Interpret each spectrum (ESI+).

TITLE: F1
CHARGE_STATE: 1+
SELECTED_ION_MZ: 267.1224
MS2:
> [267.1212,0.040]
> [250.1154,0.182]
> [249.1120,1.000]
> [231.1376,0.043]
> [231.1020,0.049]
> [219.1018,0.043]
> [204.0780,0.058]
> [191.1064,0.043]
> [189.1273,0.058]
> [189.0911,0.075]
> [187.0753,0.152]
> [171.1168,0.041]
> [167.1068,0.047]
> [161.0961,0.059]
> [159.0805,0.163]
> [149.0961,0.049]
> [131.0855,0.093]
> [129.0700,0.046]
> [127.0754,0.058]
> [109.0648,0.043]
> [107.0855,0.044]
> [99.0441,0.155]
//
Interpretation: C14H19O5+; most likely C14H18O5 as [M+H]+. No structure assigned. Retention 2.1 min.
Fragment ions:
  267.1212: C14H19O5+ (precursor)
  249.1120: C14H17O4+ loss of H2O
  231.1020: C14H15O3+ loss of 2 H2O
  219.1018: C13H15O3+ loss of CH4O2
  191.1064: C12H15O2+ loss of C2H4O3
  189.1273: C13H17O+ loss of CH2O4
  189.0911: C12H13O2+ loss of C2H6O3
  187.0753: C12H11O2+ loss of C2H8O3
  171.1168: C13H15+ loss of CH4O5
  167.1068: C10H15O2+
  161.0961: C11H13O+
  159.0805: C11H11O+
  149.0961: C10H13O+
  131.0855: C10H11+
  129.0700: C10H9+
  127.0754: C7H11O2+
  109.0648: C7H9O+
  107.0855: C8H11+
  99.0441: C5H7O2+

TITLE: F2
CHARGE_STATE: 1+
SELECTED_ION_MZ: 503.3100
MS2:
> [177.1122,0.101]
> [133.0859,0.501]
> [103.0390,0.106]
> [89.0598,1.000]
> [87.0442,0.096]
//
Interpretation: Best structure, with high confidence: undecaethylene glycol, OCCOCCOCCOCCOCCOCCOCCOCCOCCOCCOCCO (C22H46O12, [M+H]+). Retention 2.0 min.
Fragment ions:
  177.1122: C8H17O4+
  133.0859: C6H13O3+
  103.0390: C4H7O3+
  89.0598: C4H9O2+
  87.0442: C4H7O2+
Candidates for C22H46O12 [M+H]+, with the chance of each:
  undecaethylene glycol, OCCOCCOCCOCCOCCOCCOCCOCCOCCOCCOCCO: 0.97
  other: 0.03

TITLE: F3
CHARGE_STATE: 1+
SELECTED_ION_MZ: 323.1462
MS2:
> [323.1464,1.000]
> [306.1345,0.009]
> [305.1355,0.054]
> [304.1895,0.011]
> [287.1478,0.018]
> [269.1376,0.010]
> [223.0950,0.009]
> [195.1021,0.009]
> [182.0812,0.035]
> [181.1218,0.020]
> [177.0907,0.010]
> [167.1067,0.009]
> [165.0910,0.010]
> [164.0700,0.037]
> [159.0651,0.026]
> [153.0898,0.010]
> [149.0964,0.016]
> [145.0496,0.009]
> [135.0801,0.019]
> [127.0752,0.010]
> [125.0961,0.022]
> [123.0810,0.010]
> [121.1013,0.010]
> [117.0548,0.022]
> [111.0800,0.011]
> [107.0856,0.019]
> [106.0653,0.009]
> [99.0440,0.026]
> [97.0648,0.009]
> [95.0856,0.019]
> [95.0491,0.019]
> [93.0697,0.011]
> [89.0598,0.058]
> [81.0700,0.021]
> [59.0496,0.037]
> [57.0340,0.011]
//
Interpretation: C15H24NaO6+; most likely C15H24O6 as [M+Na]+. No structure assigned. Retention 2.0 min.
Fragment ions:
  323.1464: C15H24NaO6+ (precursor)
  305.1355: C15H22NaO5+ loss of H2O
  223.0950: C10H16NaO4+
  195.1021: C11H15O3+
  181.1218: C11H17O2+
  177.0907: C11H13O2+
  167.1067: C10H15O2+
  165.0910: C10H13O2+
  159.0651: C7H11O4+
  149.0964: C10H13O+
  145.0496: C6H9O4+
  135.0801: C9H11O+
  127.0752: C7H11O2+
  125.0961: C8H13O+
  123.0810: C8H11O+
  121.1013: C9H13+
  117.0548: C5H9O3+
  111.0800: C7H11O+
  107.0856: C8H11+
  99.0440: C5H7O2+
  97.0648: C6H9O+
  95.0856: C7H11+
  95.0491: C6H7O+
  93.0697: C7H9+
  89.0598: C4H9O2+
  81.0700: C6H9+
  59.0496: C3H7O+
  57.0340: C3H5O+

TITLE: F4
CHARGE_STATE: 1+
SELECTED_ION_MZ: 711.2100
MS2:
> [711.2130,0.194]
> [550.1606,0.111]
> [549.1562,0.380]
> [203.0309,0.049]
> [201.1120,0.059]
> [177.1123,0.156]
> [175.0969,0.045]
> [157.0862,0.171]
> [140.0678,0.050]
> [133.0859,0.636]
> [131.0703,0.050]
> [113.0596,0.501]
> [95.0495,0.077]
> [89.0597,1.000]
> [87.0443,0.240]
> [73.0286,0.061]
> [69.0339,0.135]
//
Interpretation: C30H40NaO18+; most likely C30H40O18 as [M+Na]+. No structure assigned. Retention 2.0 min.
Fragment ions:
  711.2130: C30H40NaO18+ (precursor)
  549.1562: C24H30NaO13+
  203.0309: C9H8NaO4+
  201.1120: C10H17O4+
  177.1123: C8H17O4+
  175.0969: C8H15O4+
  157.0862: C8H13O3+
  133.0859: C6H13O3+
  131.0703: C6H11O3+
  113.0596: C6H9O2+
  95.0495: C6H7O+
  89.0597: C4H9O2+
  87.0443: C4H7O2+
  73.0286: C3H5O2+
  69.0339: C4H5O+
Candidates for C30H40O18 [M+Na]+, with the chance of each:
  COc1cc(OC2OC(COC(=O)c3cc(OC)c(OC4OC(CO)C(O)C(O)C4O)c(OC)c3)C(O)C(O)C2O)cc(OC)c1OC (in silico): 0.07
  COc1cc(C(=O)OCC2OC(Oc3c(OC)cc(CO)cc3OC)C(O)C(O)C2O)cc(OC)c1OC1OC(CO)C(O)C(O)C1O (in silico): 0.07
  other: 0.86

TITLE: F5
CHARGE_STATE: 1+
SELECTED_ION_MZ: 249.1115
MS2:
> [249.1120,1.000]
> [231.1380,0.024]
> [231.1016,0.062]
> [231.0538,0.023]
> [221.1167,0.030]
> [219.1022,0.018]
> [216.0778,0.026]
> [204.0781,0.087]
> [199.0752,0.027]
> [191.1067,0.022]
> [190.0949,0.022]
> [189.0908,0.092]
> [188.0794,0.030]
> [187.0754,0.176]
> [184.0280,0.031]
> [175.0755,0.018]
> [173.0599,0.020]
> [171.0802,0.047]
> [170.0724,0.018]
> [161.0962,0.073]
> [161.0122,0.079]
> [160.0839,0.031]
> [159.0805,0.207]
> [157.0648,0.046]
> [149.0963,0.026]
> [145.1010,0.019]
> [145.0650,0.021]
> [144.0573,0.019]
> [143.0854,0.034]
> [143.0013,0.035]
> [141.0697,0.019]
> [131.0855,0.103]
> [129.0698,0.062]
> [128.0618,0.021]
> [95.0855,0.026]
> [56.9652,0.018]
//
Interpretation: Ion formula C14H17O4+; adduct and structure open. Retention 2.0 min.
Fragment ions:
  249.1120: C14H17O4+ (precursor)
  231.1016: C14H15O3+ loss of H2O
  221.1167: C13H17O3+ loss of CO
  219.1022: C13H15O3+ loss of CH2O
  216.0778: C13H12O3+•
  204.0781: C12H12O3+•
  199.0752: C13H11O2+ loss of CH6O2
  191.1067: C12H15O2+ loss of C2H2O2
  189.0908: C12H13O2+ loss of C2H4O2
  187.0754: C12H11O2+ loss of C2H6O2
  175.0755: C11H11O2+ loss of C3H6O2
  173.0599: C11H9O2+ loss of C3H8O2
  171.0802: C12H11O+ loss of C2H6O3
  161.0962: C11H13O+ loss of C3H4O3
  159.0805: C11H11O+ loss of C3H6O3
  157.0648: C11H9O+ loss of C3H8O3
  149.0963: C10H13O+
  145.1010: C11H13+
  145.0650: C10H9O+
  143.0854: C11H11+
  141.0697: C11H9+
  131.0855: C10H11+
  129.0698: C10H9+
  128.0618: C10H8+•
  95.0855: C7H11+

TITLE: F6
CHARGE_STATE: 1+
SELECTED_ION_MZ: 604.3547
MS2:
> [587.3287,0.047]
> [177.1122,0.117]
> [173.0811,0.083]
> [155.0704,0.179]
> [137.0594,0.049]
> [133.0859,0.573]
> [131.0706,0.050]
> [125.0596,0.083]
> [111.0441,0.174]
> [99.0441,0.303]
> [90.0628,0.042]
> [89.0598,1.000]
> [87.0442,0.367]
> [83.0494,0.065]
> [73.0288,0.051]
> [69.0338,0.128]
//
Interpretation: C26H54NO14+; most likely C26H50O14 as [M+NH4]+. No structure assigned. Retention 2.1 min.
Fragment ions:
  587.3287: C26H51O14+ loss of NH3
  177.1122: C8H17O4+
  173.0811: C8H13O4+
  155.0704: C8H11O3+
  137.0594: C8H9O2+
  133.0859: C6H13O3+
  131.0706: C6H11O3+
  125.0596: C7H9O2+
  111.0441: C6H7O2+
  99.0441: C5H7O2+
  89.0598: C4H9O2+
  87.0442: C4H7O2+
  83.0494: C5H7O+
  73.0288: C3H5O2+
  69.0338: C4H5O+

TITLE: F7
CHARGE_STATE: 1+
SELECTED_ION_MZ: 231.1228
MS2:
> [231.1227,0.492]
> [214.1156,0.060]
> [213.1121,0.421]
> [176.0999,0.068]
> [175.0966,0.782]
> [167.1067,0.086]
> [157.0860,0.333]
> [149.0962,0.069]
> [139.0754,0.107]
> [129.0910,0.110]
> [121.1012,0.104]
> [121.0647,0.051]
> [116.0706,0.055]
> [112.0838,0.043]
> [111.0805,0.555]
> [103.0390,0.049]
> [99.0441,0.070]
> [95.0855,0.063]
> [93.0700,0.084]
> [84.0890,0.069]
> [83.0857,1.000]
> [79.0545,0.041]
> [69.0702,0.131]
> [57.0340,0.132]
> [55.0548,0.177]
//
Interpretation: C11H19O5+; most likely C11H18O5 as [M+H]+. No structure assigned. Retention 2.0 min.
Fragment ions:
  231.1227: C11H19O5+ (precursor)
  213.1121: C11H17O4+ loss of H2O
  175.0966: C8H15O4+ loss of C3H4O
  167.1067: C10H15O2+ loss of CH2O2 + H2O
  157.0860: C8H13O3+ loss of C3H6O2
  149.0962: C10H13O+ loss of CH6O4
  139.0754: C8H11O2+ loss of C3H8O3
  129.0910: C7H13O2+
  121.1012: C9H13+
  121.0647: C8H9O+
  111.0805: C7H11O+
  103.0390: C4H7O3+
  99.0441: C5H7O2+
  95.0855: C7H11+
  93.0700: C7H9+
  83.0857: C6H11+
  79.0545: C6H7+
  69.0702: C5H9+
  57.0340: C3H5O+
  55.0548: C4H7+
Candidates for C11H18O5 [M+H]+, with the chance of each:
  8-(oxiran-2-ylmethoxy)-8-oxooctanoic acid, O=C(O)CCCCCCC(=O)OCC1CO1: 0.28
  other: 0.72

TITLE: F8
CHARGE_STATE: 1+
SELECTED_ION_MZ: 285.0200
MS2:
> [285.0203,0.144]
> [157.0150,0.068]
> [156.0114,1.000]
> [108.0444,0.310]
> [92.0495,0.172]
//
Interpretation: C10H9ClN4O2S, seen as [M+H]+. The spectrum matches Sulfachloropyridazine, c1(N)ccc(S(=O)(=O)Nc2ccc(Cl)nn2)cc1 (MSI level 2). The spectrum does not separate it from Sulfaclozine (Nc1ccc(S(=O)(=O)Nc2cncc(Cl)n2)cc1). Retention 2.1 min.
Fragment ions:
  285.0203: C10H10ClN4O2S+ (precursor)
  156.0114: C6H6NO2S+
  108.0444: C6H6NO+
  92.0495: C6H6N+

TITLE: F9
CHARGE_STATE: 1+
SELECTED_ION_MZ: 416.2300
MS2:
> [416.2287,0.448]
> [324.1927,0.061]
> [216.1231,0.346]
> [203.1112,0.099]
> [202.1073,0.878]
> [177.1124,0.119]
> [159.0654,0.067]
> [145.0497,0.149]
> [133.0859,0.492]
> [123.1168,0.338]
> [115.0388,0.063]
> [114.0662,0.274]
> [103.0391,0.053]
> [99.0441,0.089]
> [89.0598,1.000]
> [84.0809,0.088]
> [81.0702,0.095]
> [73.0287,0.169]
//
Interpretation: C20H34NO8+; most likely C20H33NO8 as [M+H]+. No structure assigned. Retention 2.0 min.
Fragment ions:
  416.2287: C20H34NO8+ (precursor)
  216.1231: C10H18NO4+
  202.1073: C9H16NO4+
  177.1124: C8H17O4+
  159.0654: C7H11O4+
  145.0497: C6H9O4+
  133.0859: C6H13O3+
  123.1168: C9H15+
  115.0388: C5H7O3+
  103.0391: C4H7O3+
  99.0441: C5H7O2+
  89.0598: C4H9O2+
  84.0809: C5H10N+
  81.0702: C6H9+
  73.0287: C3H5O2+

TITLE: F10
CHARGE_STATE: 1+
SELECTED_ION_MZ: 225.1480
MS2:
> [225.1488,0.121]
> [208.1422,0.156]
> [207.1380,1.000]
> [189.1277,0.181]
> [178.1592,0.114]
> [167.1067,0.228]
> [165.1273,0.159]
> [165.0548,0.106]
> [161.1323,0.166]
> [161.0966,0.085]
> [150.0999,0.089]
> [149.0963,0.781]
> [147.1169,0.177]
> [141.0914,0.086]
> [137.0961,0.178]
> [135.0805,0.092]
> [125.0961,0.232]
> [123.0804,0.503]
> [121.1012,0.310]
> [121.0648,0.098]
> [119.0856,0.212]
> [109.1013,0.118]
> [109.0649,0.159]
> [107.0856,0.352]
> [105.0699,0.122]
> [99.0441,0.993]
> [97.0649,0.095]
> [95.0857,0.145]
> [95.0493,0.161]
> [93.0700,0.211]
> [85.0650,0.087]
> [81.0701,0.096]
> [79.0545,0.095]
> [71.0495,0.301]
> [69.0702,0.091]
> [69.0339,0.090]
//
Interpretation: C13H21O3+; most likely C13H20O3 as [M+H]+. No structure assigned. Retention 2.1 min.
Fragment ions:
  225.1488: C13H21O3+ (precursor)
  207.1380: C13H19O2+ loss of H2O
  189.1277: C13H17O+ loss of 2 H2O
  167.1067: C10H15O2+ loss of C3H6O
  165.1273: C11H17O+ loss of C2H4O2
  161.1323: C12H17+ loss of CH2O2 + H2O
  161.0966: C11H13O+ loss of C2H8O2
  149.0963: C10H13O+ loss of C3H8O2
  147.1169: C11H15+ loss of C2H6O3
  141.0914: C8H13O2+ loss of C5H8O
  137.0961: C9H13O+ loss of C4H8O2
  135.0805: C9H11O+ loss of C4H10O2
  125.0961: C8H13O+
  123.0804: C8H11O+
  121.1012: C9H13+
  121.0648: C8H9O+
  119.0856: C9H11+
  109.1013: C8H13+
  109.0649: C7H9O+
  107.0856: C8H11+
  105.0699: C8H9+
  99.0441: C5H7O2+
  97.0649: C6H9O+
  95.0857: C7H11+
  95.0493: C6H7O+
  93.0700: C7H9+
  85.0650: C5H9O+
  81.0701: C6H9+
  79.0545: C6H7+
  71.0495: C4H7O+
  69.0702: C5H9+
  69.0339: C4H5O+

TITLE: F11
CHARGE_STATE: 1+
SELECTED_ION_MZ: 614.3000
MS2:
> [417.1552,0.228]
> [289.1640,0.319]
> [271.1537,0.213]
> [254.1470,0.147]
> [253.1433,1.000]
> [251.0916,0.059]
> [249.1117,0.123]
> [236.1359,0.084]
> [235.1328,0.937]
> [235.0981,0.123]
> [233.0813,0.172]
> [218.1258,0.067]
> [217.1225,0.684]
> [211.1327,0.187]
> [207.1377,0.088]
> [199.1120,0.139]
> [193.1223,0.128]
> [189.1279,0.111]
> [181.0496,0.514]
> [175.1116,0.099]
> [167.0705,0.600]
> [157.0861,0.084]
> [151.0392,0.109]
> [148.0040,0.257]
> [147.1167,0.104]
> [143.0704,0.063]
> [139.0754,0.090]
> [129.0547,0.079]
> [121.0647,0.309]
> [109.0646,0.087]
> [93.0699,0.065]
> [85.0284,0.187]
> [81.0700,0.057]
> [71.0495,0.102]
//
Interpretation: Ion formula C26H48NO15+; adduct and structure open. Retention 2.1 min.
Fragment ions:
  289.1640: C14H25O6+
  271.1537: C14H23O5+
  253.1433: C14H21O4+
  251.0916: C13H15O5+
  249.1117: C14H17O4+
  235.1328: C14H19O3+
  235.0981: C16H13NO+•
  233.0813: C13H13O4+
  217.1225: C14H17O2+
  211.1327: C12H19O3+
  207.1377: C13H19O2+
  199.1120: C14H15O+
  193.1223: C12H17O2+
  189.1279: C13H17O+
  181.0496: C9H9O4+
  175.1116: C12H15O+
  167.0705: C9H11O3+
  157.0861: C8H13O3+
  151.0392: C8H7O3+
  147.1167: C11H15+
  143.0704: C7H11O3+
  139.0754: C8H11O2+
  129.0547: C6H9O3+
  121.0647: C8H9O+
  109.0646: C7H9O+
  93.0699: C7H9+
  85.0284: C4H5O2+
  81.0700: C6H9+
  71.0495: C4H7O+

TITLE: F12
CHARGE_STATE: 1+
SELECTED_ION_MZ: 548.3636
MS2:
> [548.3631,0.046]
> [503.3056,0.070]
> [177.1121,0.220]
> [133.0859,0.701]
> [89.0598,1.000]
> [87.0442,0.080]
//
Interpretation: C24H54NO12+; most likely C24H50O12 as [M+NH4]+. No structure assigned. Retention 2.0 min.
Fragment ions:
  548.3631: C24H54NO12+ (precursor)
  503.3056: C22H47O12+ loss of C2H7N
  177.1121: C8H17O4+
  133.0859: C6H13O3+
  89.0598: C4H9O2+
  87.0442: C4H7O2+
Candidates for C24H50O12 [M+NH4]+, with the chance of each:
  CCOCCOCCOCCOCCOCCOCCOCCOCCOCCOCCOCCO (in silico): 0.13
  other: 0.87

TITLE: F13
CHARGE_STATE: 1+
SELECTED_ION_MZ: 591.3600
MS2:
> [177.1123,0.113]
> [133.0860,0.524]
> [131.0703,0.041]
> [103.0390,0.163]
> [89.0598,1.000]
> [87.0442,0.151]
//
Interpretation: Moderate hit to HO-PEG13-OH, OCCOCCOCCOCCOCCOCCOCCOCCOCCOCCOCCOCCOCCO; C26H54O14 as [M+H]+. The formula is firmer than the structure. Retention 2.1 min.
Fragment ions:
  177.1123: C8H17O4+
  133.0860: C6H13O3+
  131.0703: C6H11O3+
  89.0598: C4H9O2+
  87.0442: C4H7O2+

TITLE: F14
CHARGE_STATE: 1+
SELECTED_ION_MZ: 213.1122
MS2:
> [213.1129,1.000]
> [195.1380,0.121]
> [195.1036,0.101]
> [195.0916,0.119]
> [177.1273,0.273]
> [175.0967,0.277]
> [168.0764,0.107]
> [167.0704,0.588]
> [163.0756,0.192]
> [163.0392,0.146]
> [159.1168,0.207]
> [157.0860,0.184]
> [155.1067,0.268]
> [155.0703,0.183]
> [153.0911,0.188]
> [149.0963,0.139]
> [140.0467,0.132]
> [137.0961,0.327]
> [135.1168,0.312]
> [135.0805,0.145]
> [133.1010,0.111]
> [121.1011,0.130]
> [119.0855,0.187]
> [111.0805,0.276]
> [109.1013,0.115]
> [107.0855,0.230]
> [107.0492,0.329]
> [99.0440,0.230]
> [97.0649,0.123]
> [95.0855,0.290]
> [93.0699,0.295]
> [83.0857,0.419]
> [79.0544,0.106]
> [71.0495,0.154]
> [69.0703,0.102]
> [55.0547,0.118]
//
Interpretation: Ion formula C11H17O4+; adduct and structure open. Retention 2.0 min.
Fragment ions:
  213.1129: C11H17O4+ (precursor)
  175.0967: C8H15O4+ loss of C3H2
  167.0704: C9H11O3+ loss of C2H6O
  163.0756: C10H11O2+ loss of CH6O2
  157.0860: C8H13O3+ loss of C3H4O
  155.1067: C9H15O2+ loss of C2H2O2
  155.0703: C8H11O3+ loss of C3H6O
  153.0911: C9H13O2+ loss of C2H4O2
  149.0963: C10H13O+ loss of CH2O2 + H2O
  140.0467: C7H8O3+•
  137.0961: C9H13O+ loss of C2H4O3
  135.1168: C10H15+ loss of CH2O4
  135.0805: C9H11O+ loss of C2H6O3
  133.1010: C10H13+ loss of CH4O4
  121.1011: C9H13+ loss of C2H4O4
  119.0855: C9H11+ loss of C2H6O4
  111.0805: C7H11O+
  109.1013: C8H13+
  107.0855: C8H11+
  107.0492: C7H7O+
  99.0440: C5H7O2+
  97.0649: C6H9O+
  95.0855: C7H11+
  93.0699: C7H9+
  83.0857: C6H11+
  79.0544: C6H7+
  71.0495: C4H7O+
  69.0703: C5H9+
  55.0547: C4H7+

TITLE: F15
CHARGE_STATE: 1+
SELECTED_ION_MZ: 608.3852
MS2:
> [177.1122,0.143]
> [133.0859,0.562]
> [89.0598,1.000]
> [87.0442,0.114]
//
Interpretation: Formula C26H54O14, ion [M+NH4]+. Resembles HO-PEG13-OH (OCCOCCOCCOCCOCCOCCOCCOCCOCCOCCOCCOCCOCCO) but not peak for peak; possibly an isomer. Retention 2.1 min.
Fragment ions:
  177.1122: C8H17O4+
  133.0859: C6H13O3+
  89.0598: C4H9O2+
  87.0442: C4H7O2+

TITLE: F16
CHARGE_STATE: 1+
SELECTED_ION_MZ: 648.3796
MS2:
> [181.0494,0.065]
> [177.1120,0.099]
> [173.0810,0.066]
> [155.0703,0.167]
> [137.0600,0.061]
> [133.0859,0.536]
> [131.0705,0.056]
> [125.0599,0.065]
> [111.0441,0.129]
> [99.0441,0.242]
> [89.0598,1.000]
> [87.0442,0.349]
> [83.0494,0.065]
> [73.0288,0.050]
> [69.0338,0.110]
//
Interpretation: C28H58NO15+; most likely C28H54O15 as [M+NH4]+. No structure assigned. Retention 2.1 min.
Fragment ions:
  181.0494: C9H9O4+
  177.1120: C8H17O4+
  173.0810: C8H13O4+
  155.0703: C8H11O3+
  137.0600: C8H9O2+
  133.0859: C6H13O3+
  131.0705: C6H11O3+
  125.0599: C7H9O2+
  111.0441: C6H7O2+
  99.0441: C5H7O2+
  89.0598: C4H9O2+
  87.0442: C4H7O2+
  83.0494: C5H7O+
  73.0288: C3H5O2+
  69.0338: C4H5O+
Candidates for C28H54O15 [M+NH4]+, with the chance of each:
  OCCOCCOCCOCCOCCOCCOC1COC2C(OCCOCCOCCOCCOCCO)COC12 (in silico): 0.14
  other: 0.86

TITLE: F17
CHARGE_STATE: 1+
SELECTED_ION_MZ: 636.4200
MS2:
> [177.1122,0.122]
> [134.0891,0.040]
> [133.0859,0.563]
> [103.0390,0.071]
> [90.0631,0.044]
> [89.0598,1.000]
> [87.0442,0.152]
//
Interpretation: C28H62NO14+; most likely C28H58O14 as [M+NH4]+. No structure assigned. Retention 2.1 min.
Fragment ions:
  177.1122: C8H17O4+
  133.0859: C6H13O3+
  103.0390: C4H7O3+
  89.0598: C4H9O2+
  87.0442: C4H7O2+
Candidates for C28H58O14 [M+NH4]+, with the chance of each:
  CCOCCOCCOCCOCCOCCOCCOCCOCCOCCOCCOCCOCCOCCO: 0.19
  OCCOCCOCCOCCOCCOCCOCCCCOCCOCCOCCOCCOCCOCCO (in silico): 0.13
  other: 0.68

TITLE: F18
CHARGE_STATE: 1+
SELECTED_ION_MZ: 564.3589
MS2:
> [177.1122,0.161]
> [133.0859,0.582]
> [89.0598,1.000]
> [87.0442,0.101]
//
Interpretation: [M+NH4]+ of dodecaethylene glycol (C24H50O13); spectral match. OCCOCCOCCOCCOCCOCCOCCOCCOCCOCCOCCOCCO Isomers are not excluded. Retention 2.1 min.
Fragment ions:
  177.1122: C8H17O4+
  133.0859: C6H13O3+
  89.0598: C4H9O2+
  87.0442: C4H7O2+

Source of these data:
Source: Homo sapiens
Instrument: Q Exactive
Study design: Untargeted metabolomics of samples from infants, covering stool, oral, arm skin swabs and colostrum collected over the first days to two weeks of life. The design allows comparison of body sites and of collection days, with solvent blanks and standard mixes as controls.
This injection: method: C18 reverse phase, positive ESI, Q Exactive; extract: ethanol-water (9:1); time: day 4; material: feces
Tags: SEED, untargeted metabolomics, fecal
